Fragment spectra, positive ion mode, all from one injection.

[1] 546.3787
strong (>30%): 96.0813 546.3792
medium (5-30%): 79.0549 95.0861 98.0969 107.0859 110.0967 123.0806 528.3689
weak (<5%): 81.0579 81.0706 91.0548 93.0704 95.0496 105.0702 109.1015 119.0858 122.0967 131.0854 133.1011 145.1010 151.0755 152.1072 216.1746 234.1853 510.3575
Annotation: The ion is C32H52NO6+. Estimated probability 0.98. Retention time: 430 s.
Peak assignments: 546.3792 C32H52NO6+ precursor; 528.3689 C32H50NO5+ (loss of H2O); 510.3575 C32H48NO4+ (loss of 2 H2O); 234.1853 C15H24NO+; 216.1746 C15H22N+; 151.0755 C9H11O2+; 123.0806 C8H11O+; 119.0858 C9H11+; 110.0967 C7H12N+; 109.1015 C8H13+; 107.0859 C8H11+; 105.0702 C8H9+; 98.0969 C6H12N+; 96.0813 C6H10N+; 95.0861 C7H11+; 93.0704 C7H9+; 91.0548 C7H7+; 81.0706 C6H9+; 79.0549 C6H7+

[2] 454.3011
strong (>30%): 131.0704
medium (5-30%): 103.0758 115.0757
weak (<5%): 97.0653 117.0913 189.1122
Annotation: Tentative composition C21H44NO9+. Estimated probability 0.66. Retention time: 434 s.
Peak assignments: 131.0704 C6H11O3+; 117.0913 C6H13O2+; 115.0757 C6H11O2+; 103.0758 C5H11O2+

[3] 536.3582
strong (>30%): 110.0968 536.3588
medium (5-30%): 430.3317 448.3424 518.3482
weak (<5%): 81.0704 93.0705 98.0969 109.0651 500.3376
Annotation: The ion is C30H50NO7+. Estimated probability 0.99. Retention time: 437 s.
Peak assignments: 536.3588 C30H50NO7+ precursor; 518.3482 C30H48NO6+ (loss of H2O); 500.3376 C30H46NO5+ (loss of 2 H2O); 448.3424 C27H46NO4+ (loss of C3H4O3); 430.3317 C27H44NO3+; 110.0968 C7H12N+; 109.0651 C7H9O+; 93.0705 C7H9+

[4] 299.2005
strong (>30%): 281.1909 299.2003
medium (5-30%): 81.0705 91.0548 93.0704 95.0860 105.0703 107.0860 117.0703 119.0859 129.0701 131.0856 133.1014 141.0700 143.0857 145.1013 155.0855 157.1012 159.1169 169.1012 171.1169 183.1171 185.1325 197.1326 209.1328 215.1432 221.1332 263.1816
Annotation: The ion is C20H27O2+. Estimated probability 1.00. Retention time: 442 s.
Peak assignments: 299.2003 C20H27O2+ precursor; 281.1909 C20H25O+ (loss of H2O); 221.1332 C17H17+ (loss of C3H10O2); 215.1432 C15H19O+ (loss of C5H8O); 209.1328 C16H17+ (loss of C4H10O2); 197.1326 C15H17+; 185.1325 C14H17+; 183.1171 C14H15+; 171.1169 C13H15+; 169.1012 C13H13+; 159.1169 C12H15+; 157.1012 C12H13+; 155.0855 C12H11+; 145.1013 C11H13+; 143.0857 C11H11+; 141.0700 C11H9+; 133.1014 C10H13+; 131.0856 C10H11+; 129.0701 C10H9+; 119.0859 C9H11+; 117.0703 C9H9+; 107.0860 C8H11+; 105.0703 C8H9+; 95.0860 C7H11+; 93.0704 C7H9+; 91.0548 C7H7+; 81.0705 C6H9+

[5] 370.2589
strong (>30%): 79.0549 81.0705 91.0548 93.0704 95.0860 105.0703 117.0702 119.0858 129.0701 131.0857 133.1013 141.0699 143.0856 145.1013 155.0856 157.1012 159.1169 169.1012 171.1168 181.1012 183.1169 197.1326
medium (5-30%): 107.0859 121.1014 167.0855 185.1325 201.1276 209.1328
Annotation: The ion is C20H36NO5+. Estimated probability 1.00. Retention time: 443 s.
Peak assignments: 201.1276 C14H17O+; 197.1326 C15H17+; 185.1325 C14H17+; 183.1169 C14H15+; 181.1012 C14H13+; 171.1168 C13H15+; 169.1012 C13H13+; 167.0855 C13H11+; 159.1169 C12H15+; 157.1012 C12H13+; 155.0856 C12H11+; 145.1013 C11H13+; 143.0856 C11H11+; 141.0699 C11H9+; 133.1013 C10H13+; 131.0857 C10H11+; 129.0701 C10H9+; 121.1014 C9H13+; 119.0858 C9H11+; 117.0702 C9H9+; 107.0859 C8H11+; 105.0703 C8H9+; 95.0860 C7H11+; 93.0704 C7H9+; 91.0548 C7H7+; 81.0705 C6H9+; 79.0549 C6H7+

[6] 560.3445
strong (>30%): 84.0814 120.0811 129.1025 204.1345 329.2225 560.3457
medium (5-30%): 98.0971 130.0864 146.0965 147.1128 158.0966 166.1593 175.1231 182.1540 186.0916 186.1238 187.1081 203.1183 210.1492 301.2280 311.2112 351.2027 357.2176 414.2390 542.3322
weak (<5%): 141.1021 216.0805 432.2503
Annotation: The ion is C29H46N5O6+. Estimated probability 0.93. Retention time: 445 s.
Peak assignments: 560.3457 C29H46N5O6+ precursor; 432.2503 C23H34N3O5+; 414.2390 C23H32N3O4+; 357.2176 C21H29N2O3+; 351.2027 C17H27N4O4+; 329.2225 C20H29N2O2+; 311.2112 C18H25N5+•; 301.2280 C19H29N2O+; 216.0805 C16H10N+; 210.1492 C12H20NO2+; 204.1345 C8H18N3O3+; 203.1183 C12H15N2O+; 187.1081 C8H15N2O3+; 186.1238 C8H16N3O2+; 186.0916 C12H12NO+; 182.1540 C11H20NO+; 175.1231 C11H15N2+; 166.1593 C11H20N+; 158.0966 C11H12N+; 147.1128 C6H15N2O2+; 146.0965 C10H12N+; 141.1021 C7H13N2O+; 130.0864 C6H12NO2+; 129.1025 C6H13N2O+; 120.0811 C8H10N+; 98.0971 C6H12N+; 84.0814 C5H10N+

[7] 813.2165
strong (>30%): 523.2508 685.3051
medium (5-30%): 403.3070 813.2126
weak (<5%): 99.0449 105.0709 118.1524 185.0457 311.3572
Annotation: Not annotated. Retention time: 451 s.

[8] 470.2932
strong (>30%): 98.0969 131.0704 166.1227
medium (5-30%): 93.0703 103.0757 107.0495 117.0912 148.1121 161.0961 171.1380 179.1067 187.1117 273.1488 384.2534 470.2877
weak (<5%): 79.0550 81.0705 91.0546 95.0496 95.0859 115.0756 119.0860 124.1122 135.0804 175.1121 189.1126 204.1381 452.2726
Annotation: Precursor ion composition C25H44NO5S+; no structure assigned. Retention time: 454 s.
Peak assignments: 384.2534 C24H34NO3+ (loss of CH10O2S); 187.1117 C13H15O+; 179.1067 C11H15O2+; 171.1380 C10H19O2+; 166.1227 C10H16NO+; 161.0961 C11H13O+; 148.1121 C10H14N+; 135.0804 C9H11O+; 131.0704 C6H11O3+; 124.1122 C8H14N+; 119.0860 C9H11+; 117.0912 C6H13O2+; 107.0495 C7H7O+; 103.0757 C5H11O2+; 98.0969 C6H12N+; 95.0496 C6H7O+; 93.0703 C7H9+; 91.0546 C7H7+

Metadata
Source given for the study: environmental samples
Acquired on: Q Exactive
Preparation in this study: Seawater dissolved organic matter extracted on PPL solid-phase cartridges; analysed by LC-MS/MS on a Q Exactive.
Sample metadata: extract: PPL solid phase extraction; material: seawater dissolved organic matter (PPL extract); setting: coastal survey (SMART)
Study: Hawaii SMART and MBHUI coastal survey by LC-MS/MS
